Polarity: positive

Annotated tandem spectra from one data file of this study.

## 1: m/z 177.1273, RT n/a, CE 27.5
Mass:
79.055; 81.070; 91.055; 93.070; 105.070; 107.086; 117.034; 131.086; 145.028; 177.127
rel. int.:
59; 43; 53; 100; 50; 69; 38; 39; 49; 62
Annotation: Ion formula C12H17O+; adduct and structure open.
Fragment ions: 177.127 = C12H17O+ precursor | 131.086 = C10H11+ loss of C2H6O | 107.086 = C8H11+ loss of C4H6O | 105.070 = C8H9+ loss of C4H8O | 93.070 = C7H9+ loss of C5H8O | 91.055 = C7H7+ loss of C5H10O | 81.070 = C6H9+ loss of C6H8O | 79.055 = C6H7+ loss of C6H10O

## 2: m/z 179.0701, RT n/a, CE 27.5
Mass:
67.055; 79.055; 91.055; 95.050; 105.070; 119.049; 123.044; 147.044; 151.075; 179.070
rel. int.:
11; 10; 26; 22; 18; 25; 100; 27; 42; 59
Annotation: Ion C10H11O3+, likely [M+H]+ of C10H10O3; structure open.
Fragment ions: 179.070 = C10H11O3+ precursor | 151.075 = C9H11O2+ loss of CO | 147.044 = C9H7O2+ loss of CH4O | 123.044 = C7H7O2+ loss of C3H4O | 119.049 = C8H7O+ loss of C2H4O2 | 105.070 = C8H9+ loss of C2H2O3 | 95.050 = C6H7O+ loss of C4H4O2 | 91.055 = C7H7+ loss of C3H4O3 | 79.055 = C6H7+ | 67.055 = C5H7+

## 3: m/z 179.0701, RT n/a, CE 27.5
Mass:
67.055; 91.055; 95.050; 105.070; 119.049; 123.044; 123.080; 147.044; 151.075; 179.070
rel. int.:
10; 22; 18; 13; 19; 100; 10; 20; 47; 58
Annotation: Ion C10H11O3+, likely [M+H]+ of C10H10O3; structure open.
Fragment ions: 179.070 = C10H11O3+ precursor | 151.075 = C9H11O2+ loss of CO | 147.044 = C9H7O2+ loss of CH4O | 123.080 = C8H11O+ loss of C2O2 | 123.044 = C7H7O2+ loss of C3H4O | 119.049 = C8H7O+ loss of C2H4O2 | 105.070 = C8H9+ loss of C2H2O3 | 95.050 = C6H7O+ loss of C4H4O2 | 91.055 = C7H7+ loss of C3H4O3 | 67.055 = C5H7+

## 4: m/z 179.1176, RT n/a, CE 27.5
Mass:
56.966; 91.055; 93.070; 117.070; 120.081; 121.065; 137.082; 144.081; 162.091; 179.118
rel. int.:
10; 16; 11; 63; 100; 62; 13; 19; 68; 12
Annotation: Ion formula C10H15N2O+; adduct and structure open.
Fragment ions: 179.118 = C10H15N2O+ precursor | 162.091 = C10H12NO+ loss of NH3 | 144.081 = C10H10N+ loss of H2O + NH3 | 121.065 = C8H9O+ loss of C2H6N2 | 120.081 = C8H10N+ loss of C2H5NO | 117.070 = C9H9+ loss of CH6N2O | 93.070 = C7H9+ loss of C3H6N2O | 91.055 = C7H7+ loss of C3H8N2O

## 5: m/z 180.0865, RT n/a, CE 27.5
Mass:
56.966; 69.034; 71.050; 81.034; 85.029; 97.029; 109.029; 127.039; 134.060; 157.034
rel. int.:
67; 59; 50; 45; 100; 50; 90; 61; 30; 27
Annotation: Ion formula C6H14NO5+; adduct and structure open.
Fragment ions: 127.039 = C6H7O3+ loss of 2 H2O + NH3 | 109.029 = C6H5O2+ loss of H9NO3 | 97.029 = C5H5O2+ loss of CH9NO3 | 85.029 = C4H5O2+ loss of C2H9NO3 | 81.034 = C5H5O+ loss of CH9NO4 | 71.050 = C4H7O+ | 69.034 = C4H5O+

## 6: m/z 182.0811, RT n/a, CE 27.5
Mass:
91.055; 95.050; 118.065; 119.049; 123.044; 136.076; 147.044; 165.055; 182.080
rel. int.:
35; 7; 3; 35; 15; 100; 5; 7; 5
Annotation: Tyrosine, C9H11NO3, [M+H]+, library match (level 2). SMILES c1(CC(N)C(=O)O)ccc(O)cc1 Could also be 3-Hydroxyphenylalanine (NC(Cc1cccc(O)c1)C(=O)O). Class: Carboxylic acids and derivatives.
Fragment ions: 182.080 = C9H12NO3+ precursor | 165.055 = C9H9O3+ loss of NH3 | 147.044 = C9H7O2+ loss of H2O + NH3 | 136.076 = C8H10NO+ loss of CH2O2 | 123.044 = C7H7O2+ loss of C2H5NO | 119.049 = C8H7O+ loss of CH5NO2 | 118.065 = C8H8N+ loss of CH2O2 + H2O | 95.050 = C6H7O+ loss of C3H5NO2 | 91.055 = C7H7+ loss of C2H5NO3

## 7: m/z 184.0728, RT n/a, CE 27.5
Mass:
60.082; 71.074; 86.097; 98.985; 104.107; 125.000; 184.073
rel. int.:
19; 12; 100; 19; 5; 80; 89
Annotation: [M]+, C5H15NO4P, C[N+](C)(C)CCOP(=O)(O)O, Phosphocholine [level 2]. Class: Organic nitrogen compounds > Organonitrogen compounds.
Fragment ions: 184.073 = C5H15NO4P+ precursor | 125.000 = C2H6O4P+ loss of C3H9N | 104.107 = C5H14NO+ choline | 98.985 = H4O4P+ loss of C5H11N | 86.097 = C5H12N+ loss of H3PO4 | 60.082 = C3H10N+ protonated trimethylamine

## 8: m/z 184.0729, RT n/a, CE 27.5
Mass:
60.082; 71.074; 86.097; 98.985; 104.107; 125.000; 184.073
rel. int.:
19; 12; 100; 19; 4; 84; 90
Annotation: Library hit: Phosphocholine; C5H15NO4P; [M]+; C[N+](C)(C)CCOP(=O)(O)O. Belongs to Organonitrogen compounds.
Fragment ions: 184.073 = C5H15NO4P+ precursor | 125.000 = C2H6O4P+ loss of C3H9N | 104.107 = C5H14NO+ choline | 98.985 = H4O4P+ loss of C5H11N | 86.097 = C5H12N+ loss of H3PO4 | 60.082 = C3H10N+ protonated trimethylamine

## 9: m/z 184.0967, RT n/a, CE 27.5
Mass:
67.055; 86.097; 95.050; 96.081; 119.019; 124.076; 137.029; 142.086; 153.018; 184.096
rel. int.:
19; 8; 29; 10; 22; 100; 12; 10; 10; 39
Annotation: Ion formula C9H14NO3+; adduct and structure open.
Fragment ions: 184.096 = C9H14NO3+ precursor | 142.086 = C7H12NO2+ loss of C2H2O | 124.076 = C7H10NO+ loss of C2H4O2 | 96.081 = C6H10N+ loss of C3H4O3 | 95.050 = C6H7O+ loss of C3H7NO2 | 86.097 = C5H12N+ loss of C4H2O3 | 67.055 = C5H7+

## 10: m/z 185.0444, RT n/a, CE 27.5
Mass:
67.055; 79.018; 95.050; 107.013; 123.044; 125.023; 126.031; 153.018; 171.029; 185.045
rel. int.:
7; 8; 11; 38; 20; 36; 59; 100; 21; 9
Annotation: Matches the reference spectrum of Methylgallate. Formula C8H8O5, ion [M+H]+, structure COC(=O)c1cc(O)c(O)c(O)c1. Class: Benzene and substituted derivatives.
Fragment ions: 185.045 = C8H9O5+ precursor | 171.029 = C7H7O5+ loss of CH2 | 153.018 = C7H5O4+ loss of CH4O | 126.031 = C6H6O3+• | 125.023 = C6H5O3+ (*c1cc(O)c(O)c(O)c1) | 123.044 = C7H7O2+ loss of CH2O3 | 95.050 = C6H7O+ loss of C2H2O4 | 67.055 = C5H7+

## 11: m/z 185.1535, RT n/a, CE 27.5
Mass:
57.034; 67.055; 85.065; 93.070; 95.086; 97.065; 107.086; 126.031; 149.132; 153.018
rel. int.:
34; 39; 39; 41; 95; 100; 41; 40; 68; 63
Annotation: Ion C11H21O2+, likely [M+H]+ of C11H20O2; structure open.
Fragment ions: 149.132 = C11H17+ loss of 2 H2O | 107.086 = C8H11+ loss of C3H10O2 | 97.065 = C6H9O+ loss of C5H12O | 95.086 = C7H11+ loss of C4H10O2 | 93.070 = C7H9+ loss of C4H12O2 | 85.065 = C5H9O+ | 67.055 = C5H7+ | 57.034 = C3H5O+
Ranked candidates for C11H20O2 [M+H]+: 11-hydroxyundec-2-enal, O=CC=CCCCCCCCCO 0.14 | not listed 0.86

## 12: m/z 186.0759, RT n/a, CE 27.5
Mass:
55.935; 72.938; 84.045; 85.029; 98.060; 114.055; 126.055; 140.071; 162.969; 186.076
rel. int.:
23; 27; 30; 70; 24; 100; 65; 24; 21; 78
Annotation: Ion formula C8H12NO4+; adduct and structure open.
Fragment ions: 186.076 = C8H12NO4+ precursor | 140.071 = C7H10NO2+ loss of CH2O2 | 126.055 = C6H8NO2+ loss of C2H4O2 | 114.055 = C5H8NO2+ loss of C3H4O2 | 98.060 = C5H8NO+ loss of C3H4O3 | 85.029 = C4H5O2+ | 84.045 = C4H6NO+

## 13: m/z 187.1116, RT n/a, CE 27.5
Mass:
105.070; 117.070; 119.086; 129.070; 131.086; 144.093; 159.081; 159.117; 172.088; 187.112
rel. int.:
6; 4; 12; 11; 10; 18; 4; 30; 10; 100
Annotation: Ion formula C13H15O+; adduct and structure open.
Fragment ions: 187.112 = C13H15O+ precursor | 172.088 = C12H12O+• | 159.117 = C12H15+ loss of CO | 159.081 = C11H11O+ loss of C2H4 | 144.093 = C11H12+• | 131.086 = C10H11+ loss of C3H4O | 129.070 = C10H9+ loss of C3H6O | 119.086 = C9H11+ loss of C4H4O | 117.070 = C9H9+ loss of C4H6O | 105.070 = C8H9+ loss of C5H6O

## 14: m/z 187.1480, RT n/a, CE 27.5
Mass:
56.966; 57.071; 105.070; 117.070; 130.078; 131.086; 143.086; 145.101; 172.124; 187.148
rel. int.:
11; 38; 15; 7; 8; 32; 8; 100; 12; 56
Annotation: Ion formula C14H19+; adduct and structure open.
Fragment ions: 187.148 = C14H19+ precursor | 172.124 = C13H16+• | 145.101 = C11H13+ loss of C3H6 | 143.086 = C11H11+ loss of C3H8 | 131.086 = C10H11+ loss of C4H8 | 117.070 = C9H9+ loss of C5H10 | 105.070 = C8H9+ loss of C6H10 | 57.071 = C4H9+

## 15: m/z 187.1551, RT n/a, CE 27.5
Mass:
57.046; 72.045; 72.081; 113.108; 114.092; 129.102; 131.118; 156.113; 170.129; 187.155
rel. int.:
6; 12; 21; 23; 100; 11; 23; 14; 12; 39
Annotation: Ion C8H19N4O+, likely [M+H]+ of C8H18N4O; structure open. Likely class: Carboxylic acids and derivatives.
Fragment ions: 187.155 = C8H19N4O+ precursor | 170.129 = C8H16N3O+ loss of NH3 | 156.113 = C7H14N3O+ loss of CH5N | 131.118 = C6H15N2O+ loss of C2H4N2 | 129.102 = C6H13N2O+ loss of C2H6N2 | 114.092 = C6H12NO+ loss of C2H7N3 | 113.108 = C6H13N2+ loss of C2H6N2O | 72.081 = C4H10N+ | 72.045 = C3H6NO+ | 57.046 = C2H5N2+
Ranked candidates for C8H18N4O [M+H]+: CN=C(N)NCCCCNC(C)=O (in silico) 0.13 | not listed 0.87

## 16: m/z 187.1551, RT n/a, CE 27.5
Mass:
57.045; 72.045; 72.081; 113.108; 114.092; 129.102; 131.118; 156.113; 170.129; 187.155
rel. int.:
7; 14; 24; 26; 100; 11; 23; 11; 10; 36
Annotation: Ion C8H19N4O+, likely [M+H]+ of C8H18N4O; structure open. Likely class: Carboxylic acids and derivatives.
Fragment ions: 187.155 = C8H19N4O+ precursor | 170.129 = C8H16N3O+ loss of NH3 | 156.113 = C7H14N3O+ loss of CH5N | 131.118 = C6H15N2O+ loss of C2H4N2 | 129.102 = C6H13N2O+ loss of C2H6N2 | 114.092 = C6H12NO+ loss of C2H7N3 | 113.108 = C6H13N2+ loss of C2H6N2O | 72.081 = C4H10N+ | 72.045 = C3H6NO+ | 57.045 = C2H5N2+
Ranked candidates for C8H18N4O [M+H]+: CN=C(N)NCCCCNC(C)=O (in silico) 0.13 | not listed 0.87

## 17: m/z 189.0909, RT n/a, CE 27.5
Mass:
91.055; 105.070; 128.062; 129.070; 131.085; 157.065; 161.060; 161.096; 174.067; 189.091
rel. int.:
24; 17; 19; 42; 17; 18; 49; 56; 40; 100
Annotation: Ion formula C12H13O2+; adduct and structure open.
Fragment ions: 189.091 = C12H13O2+ precursor | 174.067 = C11H10O2+• | 161.096 = C11H13O+ loss of CO | 161.060 = C10H9O2+ loss of C2H4 | 157.065 = C11H9O+ loss of CH4O | 131.085 = C10H11+ loss of C2H2O2 | 129.070 = C10H9+ loss of C2H4O2 | 128.062 = C10H8+• | 105.070 = C8H9+ loss of C4H4O2 | 91.055 = C7H7+ loss of C5H6O2

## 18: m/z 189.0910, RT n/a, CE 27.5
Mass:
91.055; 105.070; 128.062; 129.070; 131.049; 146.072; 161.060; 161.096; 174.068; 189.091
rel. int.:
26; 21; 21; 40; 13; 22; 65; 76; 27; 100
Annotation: Ion formula C12H13O2+; adduct and structure open.
Fragment ions: 189.091 = C12H13O2+ precursor | 174.068 = C11H10O2+• | 161.096 = C11H13O+ loss of CO | 161.060 = C10H9O2+ loss of C2H4 | 146.072 = C10H10O+• | 131.049 = C9H7O+ loss of C3H6O | 129.070 = C10H9+ loss of C2H4O2 | 128.062 = C10H8+• | 105.070 = C8H9+ loss of C4H4O2 | 91.055 = C7H7+ loss of C5H6O2

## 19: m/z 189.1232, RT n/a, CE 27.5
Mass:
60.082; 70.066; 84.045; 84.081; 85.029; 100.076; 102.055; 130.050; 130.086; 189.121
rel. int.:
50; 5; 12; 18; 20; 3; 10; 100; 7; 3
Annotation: Ion formula C8H17N2O3+; adduct and structure open.
Fragment ions: 189.121 = C8H17N2O3+ precursor | 130.086 = C6H12NO2+ loss of C2H5NO | 130.050 = C5H8NO3+ loss of C3H9N | 102.055 = C4H8NO2+ loss of C4H9NO | 85.029 = C4H5O2+ | 84.081 = C5H10N+ | 84.045 = C4H6NO+ | 70.066 = C4H8N+ | 60.082 = C3H10N+
Ranked candidates: DIBOA tetrahexose, C[N+](C)(C)C(CCC(N)=O)C(=O)[O-] as [M]+ 0.30 | C[N+](C)(C)CC(CC(N)=O)C(=O)O as [M]+ (in silico) 0.04 | not listed 0.66

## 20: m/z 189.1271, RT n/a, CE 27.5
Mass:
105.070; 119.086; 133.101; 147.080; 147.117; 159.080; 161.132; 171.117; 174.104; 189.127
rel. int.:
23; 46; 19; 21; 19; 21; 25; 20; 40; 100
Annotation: Ion formula C13H17O+; adduct and structure open.
Fragment ions: 189.127 = C13H17O+ precursor | 174.104 = C12H14O+• | 171.117 = C13H15+ loss of H2O | 161.132 = C12H17+ loss of CO | 159.080 = C11H11O+ loss of C2H6 | 147.117 = C11H15+ loss of C2H2O | 147.080 = C10H11O+ loss of C3H6 | 133.101 = C10H13+ loss of C3H4O | 119.086 = C9H11+ loss of C4H6O | 105.070 = C8H9+ loss of C5H8O

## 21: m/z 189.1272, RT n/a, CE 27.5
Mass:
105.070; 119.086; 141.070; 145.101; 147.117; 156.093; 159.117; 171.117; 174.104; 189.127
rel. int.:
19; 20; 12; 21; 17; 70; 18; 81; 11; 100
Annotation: Ion formula C13H17O+; adduct and structure open.
Fragment ions: 189.127 = C13H17O+ precursor | 174.104 = C12H14O+• | 171.117 = C13H15+ loss of H2O | 159.117 = C12H15+ loss of CH2O | 156.093 = C12H12+• | 147.117 = C11H15+ loss of C2H2O | 145.101 = C11H13+ loss of C2H4O | 141.070 = C11H9+ loss of C2H8O | 119.086 = C9H11+ loss of C4H6O | 105.070 = C8H9+ loss of C5H8O

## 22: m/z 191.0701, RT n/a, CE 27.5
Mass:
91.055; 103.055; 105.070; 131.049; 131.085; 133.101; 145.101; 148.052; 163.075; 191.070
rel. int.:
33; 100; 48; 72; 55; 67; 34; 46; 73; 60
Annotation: Ion formula C11H11O3+; adduct and structure open.
Fragment ions: 191.070 = C11H11O3+ precursor | 163.075 = C10H11O2+ loss of CO | 148.052 = C9H8O2+• | 131.049 = C9H7O+ loss of C2H4O2 | 105.070 = C8H9+ loss of C3H2O3 | 103.055 = C8H7+ loss of C3H4O3 | 91.055 = C7H7+

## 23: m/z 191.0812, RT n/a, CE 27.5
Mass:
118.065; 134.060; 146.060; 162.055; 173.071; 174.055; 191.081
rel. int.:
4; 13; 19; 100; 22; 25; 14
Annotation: Ion formula C10H11N2O2+; adduct and structure open.
Fragment ions: 191.081 = C10H11N2O2+ precursor | 174.055 = C10H8NO2+ loss of NH3 | 173.071 = C10H9N2O+ loss of H2O | 162.055 = C9H8NO2+ loss of CH3N | 146.060 = C9H8NO+ loss of CH3NO | 134.060 = C8H8NO+ loss of C2H3NO

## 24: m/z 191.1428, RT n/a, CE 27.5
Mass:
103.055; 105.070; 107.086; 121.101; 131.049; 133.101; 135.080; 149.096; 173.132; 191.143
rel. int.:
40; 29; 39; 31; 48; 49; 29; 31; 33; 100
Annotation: Ion formula C13H19O+; adduct and structure open.
Fragment ions: 191.143 = C13H19O+ precursor | 173.132 = C13H17+ loss of H2O | 149.096 = C10H13O+ loss of C3H6 | 135.080 = C9H11O+ loss of C4H8 | 133.101 = C10H13+ loss of C3H6O | 121.101 = C9H13+ loss of C4H6O | 107.086 = C8H11+ loss of C5H8O | 105.070 = C8H9+ loss of C5H10O | 103.055 = C8H7+ loss of C5H12O

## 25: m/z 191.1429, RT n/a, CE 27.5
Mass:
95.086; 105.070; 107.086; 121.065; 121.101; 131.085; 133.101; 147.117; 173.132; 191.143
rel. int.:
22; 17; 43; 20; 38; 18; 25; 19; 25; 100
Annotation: Level 3: related to the [M+H-2H2O]+ ion of Dihydrojasmonic Acid, CCCCCC1C(=O)CCC1CC(=O)O, with +CH2 (+14.0157 Da). (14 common, 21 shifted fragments) Ion formula C13H19O+. Suggests one more CH2 (methylated form or homolog). Treat the relationship as a lead only.
Fragment ions: 191.143 = C13H19O+ precursor | 173.132 = C13H17+ loss of H2O | 147.117 = C11H15+ loss of C2H4O | 133.101 = C10H13+ loss of C3H6O | 131.085 = C10H11+ loss of C3H8O | 121.101 = C9H13+ loss of C4H6O | 121.065 = C8H9O+ loss of C5H10 | 107.086 = C8H11+ loss of C5H8O | 105.070 = C8H9+ loss of C5H10O | 95.086 = C7H11+ loss of C6H8O

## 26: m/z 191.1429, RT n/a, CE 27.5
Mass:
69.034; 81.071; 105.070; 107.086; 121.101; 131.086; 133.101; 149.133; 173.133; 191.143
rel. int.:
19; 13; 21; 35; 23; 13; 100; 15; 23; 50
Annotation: Ion formula C13H19O+; adduct and structure open.
Fragment ions: 191.143 = C13H19O+ precursor | 173.133 = C13H17+ loss of H2O | 149.133 = C11H17+ loss of C2H2O | 133.101 = C10H13+ loss of C3H6O | 131.086 = C10H11+ loss of C3H8O | 121.101 = C9H13+ loss of C4H6O | 107.086 = C8H11+ loss of C5H8O | 105.070 = C8H9+ loss of C5H10O | 81.071 = C6H9+ | 69.034 = C4H5O+

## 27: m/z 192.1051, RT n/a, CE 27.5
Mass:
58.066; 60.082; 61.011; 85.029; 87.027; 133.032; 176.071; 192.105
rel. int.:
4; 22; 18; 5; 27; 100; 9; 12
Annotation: Ion formula C8H18NO2S+; adduct and structure open.
Fragment ions: 192.105 = C8H18NO2S+ precursor | 133.032 = C5H9O2S+ loss of C3H9N | 87.027 = C4H7S+ | 85.029 = C4H5O2+ | 61.011 = C2H5S+ | 60.082 = C3H10N+
Ranked candidates for C8H18NO2S [M]+: [(1S)-1-carboxy-3-methylsulfanylpropyl]-trimethylazanium, CSCCC(C(=O)O)[N+](C)(C)C 0.24 | not listed 0.76

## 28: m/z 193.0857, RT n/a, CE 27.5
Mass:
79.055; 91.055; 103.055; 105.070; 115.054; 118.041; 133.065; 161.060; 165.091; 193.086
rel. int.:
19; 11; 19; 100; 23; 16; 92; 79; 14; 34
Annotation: Ion formula C11H13O3+; adduct and structure open.
Fragment ions: 193.086 = C11H13O3+ precursor | 165.091 = C10H13O2+ loss of CO | 161.060 = C10H9O2+ loss of CH4O | 133.065 = C9H9O+ loss of C2H4O2 | 118.041 = C8H6O+• | 115.054 = C9H7+ loss of C2H6O3 | 105.070 = C8H9+ loss of C3H4O3 | 103.055 = C8H7+ loss of C3H6O3 | 91.055 = C7H7+ | 79.055 = C6H7+

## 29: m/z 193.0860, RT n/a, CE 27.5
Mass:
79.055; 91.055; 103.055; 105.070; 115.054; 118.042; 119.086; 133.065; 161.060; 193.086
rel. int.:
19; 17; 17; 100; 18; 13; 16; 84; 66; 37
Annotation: Ion formula C11H13O3+; adduct and structure open.
Fragment ions: 193.086 = C11H13O3+ precursor | 161.060 = C10H9O2+ loss of CH4O | 133.065 = C9H9O+ loss of C2H4O2 | 119.086 = C9H11+ loss of C2H2O3 | 118.042 = C8H6O+• | 115.054 = C9H7+ loss of C2H6O3 | 105.070 = C8H9+ loss of C3H4O3 | 103.055 = C8H7+ loss of C3H6O3 | 91.055 = C7H7+ | 79.055 = C6H7+

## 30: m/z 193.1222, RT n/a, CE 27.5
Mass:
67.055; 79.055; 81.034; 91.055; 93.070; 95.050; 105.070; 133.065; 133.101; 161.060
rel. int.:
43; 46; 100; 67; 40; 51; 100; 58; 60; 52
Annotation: Ion formula C12H17O2+; adduct and structure open.
Fragment ions: 133.101 = C10H13+ loss of C2H4O2 | 133.065 = C9H9O+ loss of C3H8O | 105.070 = C8H9+ loss of C4H8O2 | 95.050 = C6H7O+ loss of C6H10O | 93.070 = C7H9+ | 91.055 = C7H7+ | 81.034 = C5H5O+ | 79.055 = C6H7+ | 67.055 = C5H7+
